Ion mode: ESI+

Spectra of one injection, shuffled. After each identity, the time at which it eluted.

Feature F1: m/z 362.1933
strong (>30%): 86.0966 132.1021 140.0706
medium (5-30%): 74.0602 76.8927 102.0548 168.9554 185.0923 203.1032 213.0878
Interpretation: C15H28N3O7+; most likely C15H27N3O7 as [M+H]+. No structure assigned. RT = 0.9 min.
Assigned peaks: 74.0602 = C3H8NO+; 86.0966 = C5H12N+; 102.0548 = C4H8NO2+; 132.1021 = C6H14NO2+; 140.0706 = C7H10NO2+; 185.0923 = C8H13N2O3+; 203.1032 = C8H15N2O4+; 213.0878 = C9H13N2O4+
Chance of each structure for C15H27N3O7 [M+H]+: Glu-Thr-Leu, CC(C)CC(NC(=O)C(NC(=O)C(N)CCC(=O)O)C(C)O)C(=O)O: 7%; Glu-Thr-Ile, CCC(C)C(NC(=O)C(NC(=O)C(N)CCC(=O)O)C(C)O)C(=O)O: 4%; other: 89%

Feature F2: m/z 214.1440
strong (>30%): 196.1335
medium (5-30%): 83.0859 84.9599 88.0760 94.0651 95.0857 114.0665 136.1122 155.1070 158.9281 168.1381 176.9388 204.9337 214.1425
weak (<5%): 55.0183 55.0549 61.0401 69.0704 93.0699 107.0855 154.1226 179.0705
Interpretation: The ion is C11H20NO3+. RT = 2.5 min.
Assigned peaks: 83.0859 = C6H11+; 88.0760 = C4H10NO+; 93.0699 = C7H9+; 94.0651 = C6H8N+; 95.0857 = C7H11+; 136.1122 = C9H14N+; 154.1226 = C9H16NO+; 155.1070 = C9H15O2+; 168.1381 = C10H18NO+; 196.1335 = C11H18NO2+; 214.1425 = C11H20NO3+ (precursor)

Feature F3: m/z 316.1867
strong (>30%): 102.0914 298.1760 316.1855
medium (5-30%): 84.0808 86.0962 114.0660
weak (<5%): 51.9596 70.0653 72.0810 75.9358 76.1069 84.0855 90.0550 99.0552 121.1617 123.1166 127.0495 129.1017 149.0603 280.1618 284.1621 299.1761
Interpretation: Ion formula probably C14H26N3O5+. RT = 2.2 min.
Assigned peaks: 72.0810 = C4H10N+; 84.0808 = C5H10N+; 86.0962 = C5H12N+; 90.0550 = C3H8NO2+; 102.0914 = C5H12NO+; 114.0660 = C4H8N3O+; 123.1166 = C9H15+; 127.0495 = C5H7N2O2+; 298.1760 = C14H24N3O4+; 316.1855 = C14H26N3O5+ (precursor)

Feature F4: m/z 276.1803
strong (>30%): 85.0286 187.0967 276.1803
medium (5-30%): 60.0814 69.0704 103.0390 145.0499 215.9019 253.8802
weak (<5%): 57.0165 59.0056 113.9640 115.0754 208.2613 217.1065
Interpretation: CAR 6:0;O, C13H25NO5, [M+H]+; acylcarnitine by its class-specific fragments. The places of the oxygens and of any double bond are not determined. RT = 0.8 min.
Assigned peaks: 60.0814 = C3H10N+; 69.0704 = C5H9+; 85.0286 = C4H5O2+; 103.0390 = C4H7O3+; 115.0754 = C6H11O2+; 145.0499 = C6H9O4+; 187.0967 = C9H15O4+; 217.1065 = C10H17O5+; 276.1803 = C13H26NO5+ (precursor)

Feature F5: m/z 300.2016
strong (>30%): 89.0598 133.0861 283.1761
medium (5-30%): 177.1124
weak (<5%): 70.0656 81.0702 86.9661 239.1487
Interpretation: Hexaethylene glycol, OCCOCCOCCOCCOCCOCCO; C12H26O7, [M+NH4]+. No standard was run. RT = 1.5 min.
Assigned peaks: 89.0598 = C4H9O2+ (*CCOCCO); 133.0861 = C6H13O3+ (*CCOCCOCCO); 283.1761 = C12H27O7+
Chance of each structure for C12H26O7 [M+NH4]+: Hexaethylene glycol, OCCOCCOCCOCCOCCOCCO: 94%; other: 6%

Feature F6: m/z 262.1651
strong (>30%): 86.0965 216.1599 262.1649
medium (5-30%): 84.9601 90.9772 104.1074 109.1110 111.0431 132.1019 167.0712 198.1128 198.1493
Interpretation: C12H24NO5+; most likely C12H23NO5 as [M+H]+. No structure assigned. Likely class: Carboxylic acids and derivatives. RT = 1.1 min.
Assigned peaks: 86.0965 = C5H12N+; 104.1074 = C5H14NO+; 132.1019 = C6H14NO2+; 167.0712 = C9H11O3+; 198.1128 = C10H16NO3+; 198.1493 = C11H20NO2+; 216.1599 = C11H22NO3+; 262.1649 = C12H24NO5+ (precursor)
Chance of each structure for C12H23NO5 [M+H]+: CCC(C)C(NC(=O)C(O)C(C)(C)CO)C(=O)O (in silico): 15%; CC(C)CC(NC(=O)C(O)C(C)(C)CO)C(=O)O: 13%; other: 72%

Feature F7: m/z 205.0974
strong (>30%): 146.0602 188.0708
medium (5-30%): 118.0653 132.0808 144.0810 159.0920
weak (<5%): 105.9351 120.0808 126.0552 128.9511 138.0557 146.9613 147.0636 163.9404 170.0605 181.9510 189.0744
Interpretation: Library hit: Tryptophan; C11H12N2O2; [M+H]+; NC(Cc1c[nH]c2ccccc12)C(=O)O. Ambiguous: O=C(O)CNCc1c[nH]c2ccccc12 fits too. RT = 0.8 min.
Assigned peaks: 118.0653 = C8H8N+; 132.0808 = C9H10N+; 144.0810 = C10H10N+; 146.0602 = C9H8NO+; 159.0920 = C10H11N2+; 170.0605 = C11H8NO+; 188.0708 = C11H10NO2+

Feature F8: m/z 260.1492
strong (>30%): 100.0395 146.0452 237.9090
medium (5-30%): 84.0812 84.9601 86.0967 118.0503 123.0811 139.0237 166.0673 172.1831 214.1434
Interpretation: C12H22NO5+; most likely C12H21NO5 as [M+H]+. No structure assigned. Likely class: Carboxylic acids and derivatives. RT = 1.8 min.
Assigned peaks: 84.0812 = C5H10N+; 86.0967 = C5H12N+; 100.0395 = C4H6NO2+; 118.0503 = C4H8NO3+; 123.0811 = C8H11O+; 146.0452 = C5H8NO4+; 214.1434 = C11H20NO3+

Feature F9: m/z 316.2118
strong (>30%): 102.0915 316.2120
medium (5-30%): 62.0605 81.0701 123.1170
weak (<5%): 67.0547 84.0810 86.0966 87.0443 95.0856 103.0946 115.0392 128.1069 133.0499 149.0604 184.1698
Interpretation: C16H30NO5+; most likely C16H29NO5 as [M+H]+. No structure assigned. Likely class: Fatty Acyls. RT = 2.0 min.
Assigned peaks: 62.0605 = C2H8NO+; 81.0701 = C6H9+; 102.0915 = C5H12NO+; 115.0392 = C5H7O3+; 123.1170 = C9H15+; 128.1069 = C7H14NO+; 316.2120 = C16H30NO5+ (precursor)
Chance of each structure for C16H29NO5 [M+H]+: COC(=O)CCC(=O)OCCN1C(C)(C)CC(O)CC1(C)C: 11%; CC1(C)CC(OC(=O)CCCC(=O)O)CC(C)(C)N1CCO (in silico): 3%; COC(=O)CCC(=O)OC1CC(C)(C)N(CCO)C(C)(C)C1 (in silico): 3%; other: 83%

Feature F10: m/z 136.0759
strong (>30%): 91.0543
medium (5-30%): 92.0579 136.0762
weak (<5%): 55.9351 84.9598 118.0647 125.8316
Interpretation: The ion is C8H10NO+. RT = 1.5 min.
Assigned peaks: 91.0543 = C7H7+; 136.0762 = C8H10NO+ (precursor)

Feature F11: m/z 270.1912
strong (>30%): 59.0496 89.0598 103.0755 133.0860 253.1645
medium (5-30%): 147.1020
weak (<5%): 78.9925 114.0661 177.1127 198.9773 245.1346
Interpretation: 2,5,8,11,14-Pentaoxahexadecan-16-ol, COCCOCCOCCOCCOCCO; C11H24O6, [M+NH4]+. No standard was run. RT = 2.1 min.
Assigned peaks: 59.0496 = C3H7O+; 89.0598 = C4H9O2+; 103.0755 = C5H11O2+ (*CCOCCOC); 133.0860 = C6H13O3+; 147.1020 = C7H15O3+ (*CCOCCOCCOC); 177.1127 = C8H17O4+; 253.1645 = C11H25O6+
Chance of each structure for C11H24O6 [M+NH4]+: 2,5,8,11,14-Pentaoxahexadecan-16-ol, COCCOCCOCCOCCOCCO: 93%; other: 7%

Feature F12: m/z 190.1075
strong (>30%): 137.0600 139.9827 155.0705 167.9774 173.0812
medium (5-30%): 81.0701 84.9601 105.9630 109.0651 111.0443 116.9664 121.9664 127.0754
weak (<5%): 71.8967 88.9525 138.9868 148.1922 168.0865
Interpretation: C8H16NO4+; most likely C8H12O4 as [M+NH4]+. No structure assigned. RT = 1.1 min.
Assigned peaks: 81.0701 = C6H9+; 109.0651 = C7H9O+; 111.0443 = C6H7O2+; 127.0754 = C7H11O2+; 137.0600 = C8H9O2+; 155.0705 = C8H11O3+; 173.0812 = C8H13O4+

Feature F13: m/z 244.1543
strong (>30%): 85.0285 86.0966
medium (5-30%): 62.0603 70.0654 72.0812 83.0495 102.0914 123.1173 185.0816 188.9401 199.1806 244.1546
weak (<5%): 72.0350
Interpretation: The ion is C12H22NO4+. Likely class: Fatty Acyls. RT = 1.2 min.
Assigned peaks: 62.0603 = C2H8NO+; 70.0654 = C4H8N+; 72.0812 = C4H10N+; 83.0495 = C5H7O+; 85.0285 = C4H5O2+; 86.0966 = C5H12N+; 102.0914 = C5H12NO+; 123.1173 = C9H15+; 185.0816 = C9H13O4+; 244.1546 = C12H22NO4+ (precursor)

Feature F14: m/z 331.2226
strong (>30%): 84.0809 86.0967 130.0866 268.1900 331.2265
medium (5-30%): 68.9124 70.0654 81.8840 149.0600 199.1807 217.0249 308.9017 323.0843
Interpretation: C16H31N2O5+; most likely C16H30N2O5 as [M+H]+. No structure assigned. Likely class: Carboxylic acids and derivatives. RT = 1.2 min.
Assigned peaks: 70.0654 = C4H8N+; 84.0809 = C5H10N+; 86.0967 = C5H12N+; 130.0866 = C6H12NO2+; 149.0600 = C9H9O2+; 199.1807 = C11H23N2O+; 268.1900 = C15H26NO3+; 331.2265 = C16H31N2O5+ (precursor)
Chance of each structure for C16H30N2O5 [M+H]+: NC(CCCCNC(=O)CCCCCCCCC(=O)O)C(=O)O (in silico): 12%; NCCCCC(NC(=O)CCCCCCCCC(=O)O)C(=O)O (in silico): 7%; other: 81%

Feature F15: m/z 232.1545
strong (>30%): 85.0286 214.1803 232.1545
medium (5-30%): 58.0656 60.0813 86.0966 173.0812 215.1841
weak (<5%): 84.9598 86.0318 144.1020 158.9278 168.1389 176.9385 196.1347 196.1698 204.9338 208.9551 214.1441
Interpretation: [M+H]+ of CAR 4:0, C11H21NO4 (rule-based lipid annotation). Branching and the place of the chain on the backbone are not determined. RT = 0.7 min.
Assigned peaks: 58.0656 = C3H8N+; 60.0813 = C3H10N+; 85.0286 = C4H5O2+; 86.0966 = C5H12N+; 173.0812 = C8H13O4+; 214.1441 = C11H20NO3+; 232.1545 = C11H22NO4+ (precursor)

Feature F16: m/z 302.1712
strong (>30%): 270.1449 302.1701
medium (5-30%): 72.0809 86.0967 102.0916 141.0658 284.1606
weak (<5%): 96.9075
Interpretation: Ion formula probably C13H24N3O5+. RT = 1.2 min.
Assigned peaks: 72.0809 = C4H10N+; 86.0967 = C5H12N+; 102.0916 = C5H12NO+; 141.0658 = C6H9N2O2+; 270.1449 = C12H20N3O4+; 284.1606 = C13H22N3O4+; 302.1701 = C13H24N3O5+ (precursor)
Chance of each structure for C13H23N3O5 [M+H]+: COCCN(CCOC)C(=O)C(=O)N1CCN(C=O)CC1: 11%; COCC(CCO)NC(=O)CCN1C(=O)NC(C)(C)C1=O: 4%; CCN1CCN(C(=O)N(CCOC)CCOC)C(=O)C1=O: 3%; other: 82%

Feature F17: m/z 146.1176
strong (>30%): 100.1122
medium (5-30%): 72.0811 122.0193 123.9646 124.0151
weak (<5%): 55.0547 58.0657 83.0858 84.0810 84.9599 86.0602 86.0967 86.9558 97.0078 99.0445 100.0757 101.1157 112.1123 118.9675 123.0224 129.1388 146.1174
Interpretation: The ion is C7H16NO2+. Likely class: Carboxylic acids and derivatives. RT = 0.7 min.
Assigned peaks: 72.0811 = C4H10N+; 83.0858 = C6H11+; 100.1122 = C6H14N+; 146.1174 = C7H16NO2+ (precursor)

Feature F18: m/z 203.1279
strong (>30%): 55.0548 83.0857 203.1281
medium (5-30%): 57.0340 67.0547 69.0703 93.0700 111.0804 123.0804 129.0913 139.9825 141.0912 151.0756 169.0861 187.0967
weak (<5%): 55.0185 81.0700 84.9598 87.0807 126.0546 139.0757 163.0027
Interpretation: The ion is C10H19O4+. RT = 2.1 min.
Assigned peaks: 55.0548 = C4H7+; 57.0340 = C3H5O+; 67.0547 = C5H7+; 69.0703 = C5H9+; 83.0857 = C6H11+; 93.0700 = C7H9+; 111.0804 = C7H11O+; 123.0804 = C8H11O+; 129.0913 = C7H13O2+; 141.0912 = C8H13O2+; 151.0756 = C9H11O2+; 169.0861 = C9H13O3+; 187.0967 = C9H15O4+; 203.1281 = C10H19O4+ (precursor)

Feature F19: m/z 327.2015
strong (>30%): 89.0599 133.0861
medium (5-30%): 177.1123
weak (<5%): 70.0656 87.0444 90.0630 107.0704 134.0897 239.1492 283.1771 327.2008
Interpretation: heptaethylene glycol, OCCOCCOCCOCCOCCOCCOCCO; C14H30O8, [M+H]+. No standard was run. Likely class: Organooxygen compounds. RT = 2.2 min.
Assigned peaks: 89.0599 = C4H9O2+ (*CCOCCO); 133.0861 = C6H13O3+ (*CCOCCOCCO); 177.1123 = C8H17O4+ (*CCOCCOCCOCCO); 327.2008 = C14H31O8+ (precursor)
Chance of each structure for C14H30O8 [M+H]+: heptaethylene glycol, OCCOCCOCCOCCOCCOCCOCCO: 98%; other: 2%

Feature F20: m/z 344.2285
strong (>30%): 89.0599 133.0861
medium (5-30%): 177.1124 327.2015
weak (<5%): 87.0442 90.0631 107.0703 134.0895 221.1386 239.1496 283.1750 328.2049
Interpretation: heptaethylene glycol, OCCOCCOCCOCCOCCOCCOCCO; C14H30O8, [M+NH4]+. No standard was run. Likely class: Organooxygen compounds. RT = 2.2 min.
Assigned peaks: 89.0599 = C4H9O2+ (*CCOCCO); 133.0861 = C6H13O3+ (*CCOCCOCCO); 177.1124 = C8H17O4+ (*CCOCCOCCOCCO); 327.2015 = C14H31O8+
Chance of each structure for C14H30O8 [M+NH4]+: heptaethylene glycol, OCCOCCOCCOCCOCCOCCOCCO: 96%; other: 4%

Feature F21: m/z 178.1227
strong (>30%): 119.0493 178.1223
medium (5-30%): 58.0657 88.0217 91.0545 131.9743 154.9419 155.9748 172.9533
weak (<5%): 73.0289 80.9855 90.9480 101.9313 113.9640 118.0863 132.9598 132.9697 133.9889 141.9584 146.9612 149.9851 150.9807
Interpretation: The ion is C11H16NO+. RT = 1.7 min.
Assigned peaks: 58.0657 = C3H8N+; 91.0545 = C7H7+; 119.0493 = C8H7O+; 178.1223 = C11H16NO+ (precursor)
Chance of each structure for C11H16NO [M]+: (2-formylphenyl)methyl-trimethylazanium, C[N+](C)(C)Cc1ccccc1C=O: 30%; (3-formylphenyl)methyl-trimethylazanium, C[N+](C)(C)Cc1cccc(C=O)c1: 27%; trimethyl(phenacyl)azanium, C[N+](C)(C)CC(=O)c1ccccc1: 10%; (4-formylphenyl)methyl-trimethylazanium, C[N+](C)(C)Cc1ccc(C=O)cc1: 8%; other: 25%

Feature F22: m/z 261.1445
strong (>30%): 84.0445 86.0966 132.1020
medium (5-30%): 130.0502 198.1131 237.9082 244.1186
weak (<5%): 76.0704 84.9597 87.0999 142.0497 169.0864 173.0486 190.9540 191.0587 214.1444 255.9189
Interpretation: Level 2: gamma-Glutamylleucine | C11H20N2O5 | [M+H]+ | CC(C)CC(NC(=O)CCC(N)C(=O)O)C(=O)O A positional isomer or stereoisomer could give the same spectrum. RT = 1.0 min.
Assigned peaks: 84.0445 = C4H6NO+; 86.0966 = C5H12N+; 130.0502 = C5H8NO3+; 132.1020 = C6H14NO2+; 142.0497 = C6H8NO3+; 169.0864 = C9H13O3+; 198.1131 = C10H16NO3+; 244.1186 = C11H18NO5+
